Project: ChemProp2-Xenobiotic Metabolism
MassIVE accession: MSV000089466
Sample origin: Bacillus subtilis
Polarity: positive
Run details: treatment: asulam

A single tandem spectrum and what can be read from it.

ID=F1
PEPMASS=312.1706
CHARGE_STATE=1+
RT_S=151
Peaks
70.0657; 5 C4H8N+
74.0971; 17 C4H12N+
84.0812; 6 C5H10N+
118.0655; 7 C8H8N+
129.1024; 9 C6H13N2O+
130.0654; 10 C9H8N+
132.0810; 7 C9H10N+
133.0763; 5 C8H9N2+
147.0920; 5 C9H11N2+
149.1075; 21 C9H13N2+
159.0919; 27 C10H11N2+
165.1027; 6 C9H13N2O+
177.1024; 17 C10H13N2O+
234.1026; 25 C15H12N3+ (loss of C3H10O2)
238.1341; 8 C15H16N3+ (loss of C3H6O2)
276.1499; 27 C18H18N3+ (loss of 2 H2O)
294.1601; 100 C18H20N3O+ (loss of H2O)
312.1706; 51 precursor
Annotation: Ion formula C18H22N3O2+; adduct and structure open.
